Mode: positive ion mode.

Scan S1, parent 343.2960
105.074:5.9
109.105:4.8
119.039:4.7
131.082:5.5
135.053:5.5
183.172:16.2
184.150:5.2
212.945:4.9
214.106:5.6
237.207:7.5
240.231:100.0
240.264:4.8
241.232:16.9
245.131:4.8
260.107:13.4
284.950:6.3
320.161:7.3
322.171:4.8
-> The ion is C19H39N2O3+. Class: Carboxylic acids and derivatives. Retention time: 4.8 min.
Peaks:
  240.231 C15H30NO+ (loss of C4H9NO2)
  131.082 C5H11N2O2+

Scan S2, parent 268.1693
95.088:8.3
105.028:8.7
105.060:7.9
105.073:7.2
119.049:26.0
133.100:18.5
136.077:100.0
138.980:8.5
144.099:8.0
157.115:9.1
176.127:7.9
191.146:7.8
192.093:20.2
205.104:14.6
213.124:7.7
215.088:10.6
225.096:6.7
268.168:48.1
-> Likely formula C18H21NO ([M+H]+, ion C18H22NO+). Retention time: 5.5 min.
Peaks:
  268.168 C18H22NO+ (precursor)
  136.077 C8H10NO+ (loss of C10H12)
  119.049 C8H7O+ (loss of C10H15N)

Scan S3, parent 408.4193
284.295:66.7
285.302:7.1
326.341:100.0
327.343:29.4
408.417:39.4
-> Likely formula C27H53NO ([M+H]+, ion C27H54NO+). Class: Fatty Acyls. Retention time: 9.6 min.
Peaks:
  408.417 C27H54NO+ (precursor)
  326.341 C21H44NO+ (loss of C6H10)
  284.295 C18H38NO+ (loss of C9H16)

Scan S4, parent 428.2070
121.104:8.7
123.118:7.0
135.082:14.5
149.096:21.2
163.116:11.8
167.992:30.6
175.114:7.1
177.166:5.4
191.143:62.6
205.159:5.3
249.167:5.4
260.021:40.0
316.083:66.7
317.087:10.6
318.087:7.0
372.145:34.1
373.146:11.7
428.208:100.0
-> Likely formula C25H33NOS2 ([M+H]+, ion C25H34NOS2+). Class: Benzothiazoles. Retention time: 8.6 min.
Peaks:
  428.208 C25H34NOS2+ (precursor)
  372.145 C21H26NOS2+ (loss of C4H8)
  316.083 C17H18NOS2+ (loss of C8H16)
  260.021 C13H10NOS2+ (loss of C12H24)
  249.167 C16H25S+ (loss of C9H9NOS)
  205.159 C14H21O+
  191.143 C13H19O+
  175.114 C9H19OS+
  167.992 C7H6NS2+
  163.116 C8H19OS+
  149.096 C10H13O+
  123.118 C9H15+

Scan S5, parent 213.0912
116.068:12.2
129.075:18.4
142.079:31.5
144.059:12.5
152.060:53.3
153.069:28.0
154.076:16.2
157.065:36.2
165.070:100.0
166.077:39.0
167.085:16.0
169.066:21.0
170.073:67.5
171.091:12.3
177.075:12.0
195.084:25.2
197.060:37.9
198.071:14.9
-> The ion is C14H13O2+. Retention time: 3.6 min.
Peaks:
  197.060 C13H9O2+ (loss of CH4)
  169.066 C12H9O+ (loss of C2H4O)
  167.085 C13H11+ (loss of CH2O2)
  165.070 C13H9+ (loss of CH4O2)
  157.065 C11H9O+ (loss of C3H4O)
  153.069 C12H9+ (loss of C2H4O2)

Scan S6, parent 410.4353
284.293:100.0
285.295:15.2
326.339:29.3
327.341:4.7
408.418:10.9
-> Likely formula C27H55NO ([M+H]+, ion C27H56NO+). Class: Fatty Acyls. Retention time: 9.6 min.
Structure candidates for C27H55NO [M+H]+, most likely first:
  0.13 N-nonyloctadecanamide, CCCCCCCCCCCCCCCCCC(=O)NCCCCCCCCC
  0.04 N-(7-methyloctyl)octadecanamide, CCCCCCCCCCCCCCCCCC(=O)NCCCCCCC(C)C
  0.83 other
Peaks:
  326.339 C21H44NO+ (loss of C6H12)
  284.293 C18H38NO+ (loss of C9H18)

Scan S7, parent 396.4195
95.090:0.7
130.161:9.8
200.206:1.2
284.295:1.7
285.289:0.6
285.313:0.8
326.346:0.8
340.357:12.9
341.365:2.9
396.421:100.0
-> Likely formula C26H53NO ([M+H]+, ion C26H54NO+). Class: Fatty Acyls. Retention time: 9.8 min.
Structure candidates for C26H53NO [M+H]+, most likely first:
  0.24 N,N-dibutyloctadecanamide, CCCCCCCCCCCCCCCCCC(=O)N(CCCC)CCCC
  0.21 N,N-bis(2-methylpropyl)octadecanamide, CCCCCCCCCCCCCCCCCC(=O)N(CC(C)C)CC(C)C
  0.04 N,N-di(butan-2-yl)octadecanamide, CCCCCCCCCCCCCCCCCC(=O)N(C(C)CC)C(C)CC
  0.51 other
Peaks:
  396.421 C26H54NO+ (precursor)
  340.357 C22H46NO+ (loss of C4H8)
  285.313 C19H41O+ (loss of C7H13N)
  284.295 C18H38NO+ (loss of C8H16)

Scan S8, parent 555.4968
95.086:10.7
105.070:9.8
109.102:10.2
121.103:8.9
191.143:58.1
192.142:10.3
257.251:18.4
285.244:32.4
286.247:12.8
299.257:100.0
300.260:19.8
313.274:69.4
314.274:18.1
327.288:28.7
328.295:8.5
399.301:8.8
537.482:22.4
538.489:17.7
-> Likely formula C34H66O5 ([M+H]+, ion C34H67O5+). Class: Glycerolipids. Retention time: 9.1 min.
Peaks:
  327.288 C20H39O3+
  313.274 C19H37O3+
  299.257 C18H35O3+
  285.244 C17H33O3+
  191.143 C13H19O+
  109.102 C8H13+
  105.070 C8H9+
  95.086 C7H11+

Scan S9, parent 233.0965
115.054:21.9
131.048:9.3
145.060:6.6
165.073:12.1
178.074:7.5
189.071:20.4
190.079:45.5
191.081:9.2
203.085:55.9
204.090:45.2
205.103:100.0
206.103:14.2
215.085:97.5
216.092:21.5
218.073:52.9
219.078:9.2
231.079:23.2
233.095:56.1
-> The ion is C17H13O+. Retention time: 5.4 min.
Peaks:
  233.095 C17H13O+ (precursor)
  215.085 C17H11+ (loss of H2O)
  205.103 C16H13+ (loss of CO)
  203.085 C16H11+ (loss of CH2O)
  189.071 C15H9+ (loss of C2H4O)
  131.048 C9H7O+ (loss of C8H6)
  115.054 C9H7+ (loss of C8H6O)

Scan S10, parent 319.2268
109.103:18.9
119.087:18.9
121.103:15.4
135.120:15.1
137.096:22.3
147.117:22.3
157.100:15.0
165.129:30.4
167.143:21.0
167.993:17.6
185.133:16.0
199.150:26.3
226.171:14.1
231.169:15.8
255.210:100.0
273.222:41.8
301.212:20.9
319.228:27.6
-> The ion is C20H31O3+. Retention time: 6.0 min.
Structure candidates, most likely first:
  0.05 Isosteviol, CC12CCC3C(CCC4C(C)(C(=O)O)CCCC34C)(CC1=O)C2 as [M+H]+
  0.03 CC12CCC3C(CCC4CC(OC=O)CCC43C)C1CCC2=O as [M+H]+
  0.03 C=C1CCC2C(C)(C(=O)O)CCCC2(C)C1CCC(=CCO)CO as [M+H-H2O]+
  0.89 other
Peaks:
  319.228 C20H31O3+ (precursor)
  273.222 C19H29O+ (loss of CH2O2)
  255.210 C19H27+ (loss of CH2O2 + H2O)
  199.150 C15H19+ (loss of C5H12O3)
  185.133 C14H17+ (loss of C6H14O3)
  167.143 C11H19O+ (loss of C9H12O2)
  147.117 C11H15+ (loss of C9H16O3)
  137.096 C9H13O+ (loss of C11H18O2)

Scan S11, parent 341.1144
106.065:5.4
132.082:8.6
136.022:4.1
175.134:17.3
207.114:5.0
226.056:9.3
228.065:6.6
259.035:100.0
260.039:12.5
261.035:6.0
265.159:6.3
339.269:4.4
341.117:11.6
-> Likely formula C19H20N2S2 ([M+H]+, ion C19H21N2S2+). Class: Benzothiazoles. Retention time: 7.5 min.
Peaks:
  341.117 C19H21N2S2+ (precursor)
  259.035 C13H11N2S2+ (loss of C6H10)
  136.022 C7H6NS+
  132.082 C9H10N+
  106.065 C7H8N+

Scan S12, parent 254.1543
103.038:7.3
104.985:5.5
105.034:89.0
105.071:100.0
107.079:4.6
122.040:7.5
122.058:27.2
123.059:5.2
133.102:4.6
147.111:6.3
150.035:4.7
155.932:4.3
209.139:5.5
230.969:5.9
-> The ion is C17H20NO+. Class: Benzene and substituted derivatives. Retention time: 5.3 min.
Peaks:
  133.102 C10H13+ (loss of C7H7NO)
  105.071 C8H9+ (loss of C9H11NO)
  105.034 C7H5O+ (loss of C10H15N)

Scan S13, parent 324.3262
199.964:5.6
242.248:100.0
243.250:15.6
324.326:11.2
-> Likely formula C21H41NO ([M+H]+, ion C21H42NO+). Retention time: 8.0 min.
Structure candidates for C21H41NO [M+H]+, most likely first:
  0.23 CCCCCCCCCCCCCCC(=O)NC1CCCCC1 (in silico)
  0.77 other
Peaks:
  324.326 C21H42NO+ (precursor)
  242.248 C15H32NO+ (loss of C6H10)

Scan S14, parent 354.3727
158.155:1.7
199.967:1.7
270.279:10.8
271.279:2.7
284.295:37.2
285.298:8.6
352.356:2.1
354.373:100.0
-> Likely formula C23H47NO ([M+H]+, ion C23H48NO+). Retention time: 8.7 min.
Peaks:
  354.373 C23H48NO+ (precursor)
  284.295 C18H38NO+ (loss of C5H10)
  270.279 C17H36NO+ (loss of C6H12)

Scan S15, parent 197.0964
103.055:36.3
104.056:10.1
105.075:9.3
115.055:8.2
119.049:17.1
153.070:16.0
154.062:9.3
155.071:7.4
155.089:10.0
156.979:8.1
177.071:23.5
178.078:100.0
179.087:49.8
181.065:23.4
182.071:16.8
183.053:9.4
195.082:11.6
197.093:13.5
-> The ion is C14H13O+. Retention time: 6.6 min.
Structure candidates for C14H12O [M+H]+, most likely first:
  0.30 4-naphthalen-2-ylbut-3-en-2-one, CC(=O)C=Cc1ccc2ccccc2c1
  0.70 other
Peaks:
  181.065 C13H9O+ (loss of CH4)
  179.087 C14H11+ (loss of H2O)
  153.070 C12H9+ (loss of C2H4O)
  119.049 C8H7O+ (loss of C6H6)
  115.055 C9H7+ (loss of C5H6O)
  103.055 C8H7+ (loss of C6H6O)

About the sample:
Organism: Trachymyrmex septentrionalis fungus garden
MS platform: maXis
Latitude and longitude as deposited: 34.58 N, 78.45 W
Extract: dichloromethane-methanol 2:1
Material: fungus garden
Method: reverse phase C18, ESI positive, maXis Q-TOF
Study: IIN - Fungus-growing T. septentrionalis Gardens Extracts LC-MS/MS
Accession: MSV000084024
